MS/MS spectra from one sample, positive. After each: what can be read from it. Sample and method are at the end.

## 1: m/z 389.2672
95.085 22 C7H11+
119.085 31 C9H11+
121.101 26 C9H13+
131.085 22
145.100 48 C11H13+
147.115 27 C11H15+
159.116 73 C12H15+
181.121 23
185.130 24 C14H17+
199.147 36 C15H19+
207.136 23 C13H19O2+
225.161 21
245.151 21 C16H21O2+
259.170 24 C17H23O2+
265.195 21
301.213 21 C20H29O2+
335.233 93 C24H31O+
336.240 42
337.251 24
353.245 350 C24H33O2+
354.250 107
355.262 227
356.267 46
371.257 999 C24H35O3+
372.259 205
373.272 142
374.276 36
389.268 282 precursor
ID: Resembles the [M+H-H2O]+ spectrum of 12-Ketolithocholic acid (CC(CCC(=O)O)C1CCC2C3CCC4CC(O)CCC4(C)C3CC(=O)C12C, m/z 373.2737); the precursor differs by +O. Ion formula C24H37O4+. The formula is firmer than the structure. RT = 335 s

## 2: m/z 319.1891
85.026 85
125.093 124
149.097 288 C10H13O+
162.066 102
165.067 102
165.090 999 C10H13O2+
166.095 92
177.091 85 C11H13O2+
179.069 88 C10H11O3+
183.123 88
188.077 121
189.088 138
195.140 92
199.095 98 C10H15O4+
215.116 105
217.120 105 C14H17O2+
229.091 134
248.291 108
251.182 138
266.239 92
268.119 88
273.076 92
274.211 95
283.168 226 C19H23O2+
284.170 220
289.168 121
301.177 521 C19H25O3+
319.188 370 precursor
ID: Ion formula C19H27O4+; adduct and structure open. Confidence 0.94. RT = 337 s

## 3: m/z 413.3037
85.027 239 C4H5O2+
95.084 113 C7H11+
107.084 109 C8H11+
119.086 205 C9H11+
133.097 189
135.117 113 C10H15+
145.099 109
159.116 203 C12H15+
173.130 132
175.985 105
177.089 186 C11H13O2+
183.119 103
184.120 149
215.132 109
237.164 126 C18H21+
243.168 134
251.179 113 C19H23+
254.195 101
295.236 98
339.253 113
343.255 145
355.262 96 C24H35O2+
357.274 258 C24H37O2+
375.291 178 C24H39O3+
394.265 119
395.293 532 C27H39O2+
411.268 101
413.303 999 precursor
ID: Ion formula C27H41O3+; adduct and structure open. Confidence 0.97. RT = 347 s.
Chance of each structure for C27H40O3 [M+H]+: Calcipotriol, C=C1C(=CC=C2CCCC3(C)C2CCC3C(C)C=CC(O)C2CC2)CC(O)CC1O 30%; CC(CO)CC1=C2CC3C4CC=C5CC(O)CCC5(C)C4CCC3(C)C2C(C)C1=O 8%; none of these 62%

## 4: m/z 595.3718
133.097 81 C5H13N2O2+
143.085 78
146.060 127 C9H8NO+
159.091 270 C10H11N2+
180.100 129
181.097 78
183.113 120
188.069 999 C11H10NO2+
189.074 147
205.096 538 C11H13N2O2+
206.098 93
209.134 158 C16H17+
211.146 87 C16H19+
225.163 141 C17H21+
227.144 154 C16H19O+
319.239 214
337.251 534
338.252 130
541.341 779 C35H45N2O3+
542.347 262
559.350 403 C35H47N2O4+
560.354 172
561.358 97
577.361 408
578.373 115
580.388 79
593.324 89
595.372 613 precursor
ID: Tentative: Trp-CA (C35H50N2O6, [M+H]+), CC(CCC(=O)NC(Cc1c[nH]c2ccccc12)C(=O)O)C1CCC2C3C(O)CC4CC(O)CCC4(C)C3CC(O)C12C, or a close isomer. Ambiguous: Trp-bMCA (CC(CCC(=O)NC(Cc1c[nH]c2ccccc12)C(=O)O)C1CCC2C3C(O)C(O)C4CC(O)CCC4(C)C3CCC12C) fits too. RT = 365 s

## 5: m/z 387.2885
110.102 61
117.070 54 C9H9+
123.081 100 C8H11O+
143.086 52 C11H11+
145.100 50 C11H13+
157.098 66
159.115 103 C12H15+
171.113 50
173.130 51
175.145 87
213.162 65 C16H21+
227.177 133 C17H23+
239.173 70
241.197 51
259.171 66 C17H23O2+
260.169 54
261.187 68
287.196 112
299.198 61 C20H27O2+
307.261 97 C20H35O2+
351.275 59
353.245 91 C24H33O2+
369.277 999 C25H37O2+
370.281 183
371.260 116 C24H35O3+
372.255 61
385.295 51
387.289 441 precursor
ID: Ion formula C25H39O3+; adduct and structure open. Confidence 0.98. RT = 367 s

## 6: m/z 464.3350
133.099 77 C10H13+
135.116 80 C10H15+
149.131 99 C11H17+
159.114 211
173.125 126
187.111 112 C13H15O+
187.147 109 C14H19+
189.129 105
227.185 85
229.158 105 C16H21O+
239.179 88 C18H23+
251.146 124
253.197 94
321.255 93 C24H33+
339.268 129 C24H35O+
340.262 77
349.201 87 C20H29O5+
428.317 999 C27H42NO3+
429.311 165
430.316 148
431.310 85
445.313 83
446.326 368 C27H44NO4+
447.323 75
448.249 91
461.242 88
462.267 145
464.330 220 precursor
ID: Ion formula C27H46NO5+; adduct and structure open. Likely class: Steroids and steroid derivatives. Confidence 0.98. RT = 371 s

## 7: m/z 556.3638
120.080 333 C8H10N+
159.118 108
166.085 655 C9H12NO2+
167.087 79
171.115 124 C13H15+
196.125 70
199.147 95 C15H19+
209.132 134 C16H17+
213.160 101
225.163 103 C17H21+
227.141 141 C16H19O+
229.158 65 C16H21O+
248.127 146 C14H18NO3+
319.242 211 C24H31+
337.251 633 C24H33O+
338.256 220
431.243 65
467.273 69
495.267 97
502.331 999 C33H44NO3+
503.333 415
504.330 74
520.340 666 C33H46NO4+
521.347 252
522.342 83
538.351 457
539.357 160
556.359 350 precursor
ID: C33H49NO6, [M+H]+: Phe-CA or an isomer (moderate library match). CC(CCC(=O)NC(Cc1ccccc1)C(=O)O)C1CCC2C3C(O)CC4CC(O)CCC4(C)C3CC(O)C12C. RT = 373 s

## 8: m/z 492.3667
99.081 199 C6H11O+
100.076 434 C5H10NO+
106.065 152 C7H8N+
118.083 282
171.117 246 C13H15+
177.129 141
184.074 260 C12H10NO+
185.130 174
219.139 149 C14H19O2+
235.135 169
249.185 147 C16H25O2+
277.057 144
291.184 141
339.269 152
409.985 152
431.270 155
455.304 172
456.347 985 C29H46NO3+
457.351 470
473.285 321
474.354 603 C29H48NO4+
489.275 202
489.312 169
489.387 249
490.275 360
490.379 147
490.405 163
492.365 999 precursor
ID: Ion formula C29H50NO5+; adduct and structure open. Likely class: Steroids and steroid derivatives. Confidence 0.96. RT = 375 s.
Chance of each structure for C29H49NO5 [M+H]+: CCC(NC(=O)CCC(C)C1CCC2C3C(O)CC4CC(O)CCC4(C)C3CCC12C)C(=O)OC 10%; COC(=O)C(C)CNC(=O)CCC(C)C1CCC2C3C(O)CC4CC(O)CCC4(C)C3CCC12C 7%; CC(CCC(=O)NCCCCC(=O)O)C1CCC2C3CCC4CC(O)CCC4(C)C3CC(O)C12C (in silico) 4%; none of these 79%

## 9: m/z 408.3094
109.100 37 C8H13+
133.099 29
145.100 114
149.131 48
159.114 40
199.149 72
201.162 55
213.163 66
215.179 85
227.178 40
245.155 48
247.172 31
255.176 44
259.165 38
309.255 445 C23H33+
310.258 109
319.236 50
337.249 114 C24H33O+
353.236 27
355.262 569 C24H35O2+
356.266 164
357.272 56
373.272 777 C24H37O3+
374.278 147
389.268 59
391.283 999 C24H39O4+
392.286 205
401.250 31
ID: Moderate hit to 12-Ketolithocholic acid, CC(CCC(=O)O)C1CCC2C3CCC4CC(O)CCC4(C)C3CC(=O)C12C; C24H38O4 as [M+NH4]+. The formula is firmer than the structure. Compound class: Lipids and lipid-like molecules / Steroids and steroid derivatives. RT = 376 s

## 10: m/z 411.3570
84.081 218 C5H10N+
101.107 16 C5H13N2+
129.101 170 C6H13N2O+
130.084 156 C6H12NO2+
131.088 23
147.111 135 C6H15N2O2+
168.080 13
171.115 15 C13H15+
177.090 12 C11H13O2+
179.182 13
180.181 15
213.119 12
261.189 12
316.151 17
321.072 16
321.164 12
331.232 12
331.258 20
347.220 12
357.280 12
373.273 13
393.236 12
393.346 14 C24H45N2O2+
394.332 18 C24H44NO3+
397.295 18
402.277 12
409.247 29
411.358 999 precursor
ID: Likely formula C24H46N2O3 ([M+H]+, ion C24H47N2O3+). Likely class: Carboxylic acids and derivatives. Confidence 0.90. RT = 439 s

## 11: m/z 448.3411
81.070 20 C6H9+
83.091 9
85.028 127 C4H5O2+
91.052 16
93.070 25 C7H9+
95.087 25 C7H11+
103.037 9 C4H7O3+
105.069 11 C8H9+
109.102 14 C8H13+
119.084 18 C9H11+
121.101 31 C9H13+
131.003 13
131.084 10 C10H11+
133.101 24 C10H13+
144.098 12
161.098 13
171.124 12
191.172 11
213.157 14
216.122 9 C10H18NO4+
245.230 13
400.700 9
415.291 9
433.292 17
436.804 10
445.329 11
446.339 22
448.341 999
ID: Ion formula C27H46NO4+; adduct and structure open. Confidence 0.98. RT = 459 s

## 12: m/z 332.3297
81.070 7 C6H9+
85.100 10 C6H13+
91.054 72 C7H7+
92.058 5
109.100 7 C8H13+
239.235 53
240.267 158 C16H34N+
241.272 26
313.271 44
314.278 13
330.334 8
332.330 999 precursor
ID: Benzyl-dimethyl-tetradecylammonium, CCCCCCCCCCCCCC[N+](C)(C)Cc1ccccc1 or a close isomer (C23H42N, [M]+). Likely class: Benzene and substituted derivatives. Confidence 0.92. RT = 493 s.
Chance of each structure for C23H42N [M]+: Benzyl-dimethyl-tetradecylammonium, CCCCCCCCCCCCCC[N+](C)(C)Cc1ccccc1 92%; none of these 8%

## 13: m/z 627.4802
217.128 32
223.049 20
322.226 103
322.726 36
325.234 999
326.237 154
327.240 30
473.348 98 C26H49O7+
473.852 50
ID: Ion formula C34H68NaO8+; adduct and structure open. Likely class: Glycerolipids. Confidence 0.99. RT = 503 s

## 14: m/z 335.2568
79.055 34 C6H7+
81.070 47 C6H9+
82.073 15
93.070 34 C7H9+
95.085 116 C7H11+
107.085 35 C8H11+
109.101 55 C8H13+
117.070 11 C9H9+
121.101 36 C9H13+
122.103 10
124.122 9
131.079 11
132.894 9
133.105 25
135.115 26
145.101 24 C11H13+
147.116 13 C11H15+
151.149 13
159.021 9
161.125 10
187.147 15 C14H19+
261.224 11
267.264 15
279.231 9 C18H31O2+
311.850 10
313.132 9
317.251 11
335.256 999 precursor
ID: Ion formula C21H35O3+; adduct and structure open. Confidence 0.98. RT = 507 s.
Chance of each structure for C21H34O3 [M+H]+: 11-Keto-pregnanediol, CC(O)C1CCC2C3CCC4CC(O)CCC4(C)C3C(=O)CC12C 9%; COC(=O)C1(C)CCCC2(C)C3CCC4(C)CC3(CCC12)CC4O 5%; none of these 86%

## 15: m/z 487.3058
81.068 32
109.100 50 C8H13+
135.115 38
182.054 32
191.066 72
195.099 40
196.071 28
197.080 999 C10H13O4+
198.083 65
211.097 33
219.101 34
221.115 31
223.094 34
231.102 47 C14H15O3+
235.099 53
237.114 109 C13H17O4+
245.115 46 C15H17O3+
251.124 65 C14H19O4+
263.127 73 C15H19O4+
275.130 40
277.212 51
287.169 31
291.231 32
301.180 32
437.260 35
469.293 169 C29H41O5+
470.291 41
485.322 278
ID: Ion formula C29H43O6+; adduct and structure open. Confidence 0.97. RT = 577 s

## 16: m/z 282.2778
81.070 27 C6H9+
83.085 95 C6H11+
85.097 38
93.069 29 C7H9+
95.084 46 C7H11+
97.064 35 C6H9O+
97.102 99 C7H13+
107.083 32
109.101 29 C8H13+
111.082 43
111.116 30 C8H15+
114.088 34
116.105 25 C6H14NO+
121.096 20
125.096 29 C8H13O+
127.112 19 C8H15O+
135.117 28 C10H15+
139.116 26
149.130 93 C11H17+
156.140 32
163.149 21
181.156 45 C12H21O+
191.183 19
247.241 104 C18H31+
252.134 20
265.250 43 C18H33O+
266.255 41
282.278 999 precursor
ID: Ion formula C18H36NO+; adduct and structure open. Confidence 0.97. RT = 580 s

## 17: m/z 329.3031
83.086 47 C6H11+
95.087 58
97.101 110 C7H13+
107.086 42 C8H11+
111.080 51 C7H11O+
111.116 40 C8H15+
121.101 81 C9H13+
123.119 28
125.096 30 C8H13O+
125.132 45 C9H17+
129.093 30
135.116 97 C10H15+
139.111 40 C9H15O+
149.133 67 C11H17+
152.155 29
163.144 54
177.163 67 C13H21+
181.162 29
191.177 77
247.241 271 C18H31+
248.244 43
255.238 28
265.252 334 C18H33O+
266.253 45
283.262 45 C18H35O2+
309.282 27
311.293 999 C20H39O2+
312.300 253
ID: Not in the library, but it fragments like MG 18:1 offset by -27.9949 = -CO. That gives C20H40O3 ([M+H]+). The scaffold is a hypothesis. RT = 618 s

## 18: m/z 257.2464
75.045 22 C3H7O2+
81.070 13 C6H9+
83.051 29
84.092 12
85.066 17 C5H9O+
85.101 59 C6H13+
86.105 16
89.059 105
95.087 21 C7H11+
96.088 13
103.076 53 C5H11O2+
110.014 13
117.089 20
119.035 12
121.100 35 C9H13+
123.120 32
125.097 23
129.088 32
131.107 13 C7H15O2+
133.090 18
135.117 15 C10H15+
139.090 18
149.134 13
153.124 29
159.123 12
215.199 13 C13H27O2+
219.208 28
257.246 999 precursor
ID: Ion formula C16H33O2+; adduct and structure open. Likely class: Fatty Acyls. Confidence 0.99. RT = 620 s.
Chance of each structure for C16H32O2 [M+H]+: Methyl pentadecanoate, CCCCCCCCCCCCCCC(=O)OC 25%; Ethyl myristate, CCCCCCCCCCCCCC(=O)OCC 5%; 9,13-dimethyltetradecanoic acid, CC(C)CCCC(C)CCCCCCCC(=O)O 3%; none of these 67%

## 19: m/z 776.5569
119.085 88 C9H11+
121.103 79
135.113 57
146.981 137
184.073 999 C5H15NO4P+
185.077 69
199.147 62 C15H19+
294.317 69 C20H40N+
308.301 74
385.272 541
386.275 122
387.275 55
389.302 223 C25H41O3+
392.291 288
393.299 71 C24H41O4+
575.505 101 C37H67O4+
597.479 104
631.561 97
635.549 86 C40H76O3P+
636.535 71
639.569 93 C43H75O3+
721.490 113
722.480 52
772.608 128
773.538 111
773.618 106
774.601 163
776.562 570 precursor
ID: Ion formula C45H79NO7P+; adduct and structure open. Likely class: Glycerophospholipids. Confidence 0.98. RT = 695 s

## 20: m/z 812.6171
125.000 58 C2H6O4P+
184.072 999 C5H15NO4P+
185.074 69
264.266 20
627.529 24
809.592 25
810.605 106
812.618 202 precursor
ID: PC 38:3, C46H86NO8P, [M+H]+; phosphatidylcholine by its class-specific fragments. RT = 734 s

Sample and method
Source: Mus musculus
MS platform: maXis
Study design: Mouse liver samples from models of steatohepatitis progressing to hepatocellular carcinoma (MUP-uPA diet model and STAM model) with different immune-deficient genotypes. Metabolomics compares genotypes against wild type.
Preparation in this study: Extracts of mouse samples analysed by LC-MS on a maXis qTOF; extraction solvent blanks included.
Model: MUP-uPA
Genotype: wild type
Title: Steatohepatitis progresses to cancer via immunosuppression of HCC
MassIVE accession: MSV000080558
